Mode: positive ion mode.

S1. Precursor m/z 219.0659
81.0700(1064)
109.0648(1046)
117.0700(666) = C9H9+
123.0441(859) = C7H7O2+
137.0234(924) = C7H5O3+
145.0647(1099) = C10H9O+
151.0391(439) = C8H7O3+
159.0806(312)
161.0599(332) = C10H9O2+
163.0755(263) = C10H11O2+
173.0598(1135) = C11H9O2+
175.0753(319) = C11H11O2+
177.0545(284) = C10H9O3+
177.0914(379)
191.0703(714) = C11H11O3+
201.0545(2991) = C12H9O3+
201.0915(354)
219.0657(10000) = precursor
Identity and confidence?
Composition C12H11O4+; not identified further. Eluted at 401 s.

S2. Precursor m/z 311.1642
81.0702(420) = C6H9+
93.0697(505) = C7H9+
105.0698(597) = C8H9+
107.0857(468) = C8H11+
145.1011(581) = C11H13+
147.0440(10000) = C9H7O2+
149.0592(427) = C9H9O2+
161.0603(845) = C10H9O2+
173.0601(616) = C11H9O2+
187.0760(644) = C12H11O2+
197.0596(523) = C13H9O2+
199.0757(492) = C13H11O2+
213.0916(1755) = C14H13O2+
235.1118(389)
251.1071(454) = C17H15O2+
265.1591(411) = C19H21O+
293.1536(2788) = C20H21O2+
311.1651(4492) = precursor
What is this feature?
Composition C20H23O3+; not identified further. Eluted at 391 s.

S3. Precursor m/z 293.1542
93.0699(1222) = C7H9+
105.0699(3225) = C8H9+
107.0856(1197) = C8H11+
131.0856(1016) = C10H11+
145.1013(2416) = C11H13+
147.0439(2435) = C9H7O2+
173.0596(1338) = C11H9O2+
187.0760(1265) = C12H11O2+
197.0604(1067) = C13H9O2+
199.0760(1635) = C13H11O2+
201.0913(1083) = C13H13O2+
211.0770(1809)
213.0907(3889) = C14H13O2+
237.0916(1171) = C16H13O2+
251.1446(824)
265.1590(894) = C19H21O+
275.1428(734) = C20H19O+
293.1542(10000) = precursor
Identity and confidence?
Ion formula probably C20H21O2+. Eluted at 392 s.

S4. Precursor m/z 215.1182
105.0700(2749) = C8H9+
111.0554(5483) = C5H7N2O+
123.0806(274) = C8H11O+
137.0709(1520) = C7H9N2O+
215.1182(10000) = precursor
What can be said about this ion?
Composition C13H15N2O+; not identified further. Eluted at 395 s.

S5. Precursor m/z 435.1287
81.0337(10000) = C5H5O+
147.0441(1332) = C9H7O2+
175.0390(3220) = C10H7O3+
193.0496(3562) = C10H9O4+
201.0545(2433) = C12H9O3+
215.0709(809) = C13H11O3+
243.0654(9160) = C14H11O4+
What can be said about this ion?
Composition C21H23O10+; not identified further. Eluted at 398 s.

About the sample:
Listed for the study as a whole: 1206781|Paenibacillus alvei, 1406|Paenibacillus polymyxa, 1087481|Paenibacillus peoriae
Instrument: Q Exactive
Study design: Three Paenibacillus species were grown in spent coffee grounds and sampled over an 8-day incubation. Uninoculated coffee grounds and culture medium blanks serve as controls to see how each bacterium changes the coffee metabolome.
Method: C18 positive mode Q Exactive
Extract: methanol-water 1:1
Treatment: uninoculated control
Time: 4 days
Material: spent coffee grounds
Data set: Paenibacillus in spent coffee grounds
MassIVE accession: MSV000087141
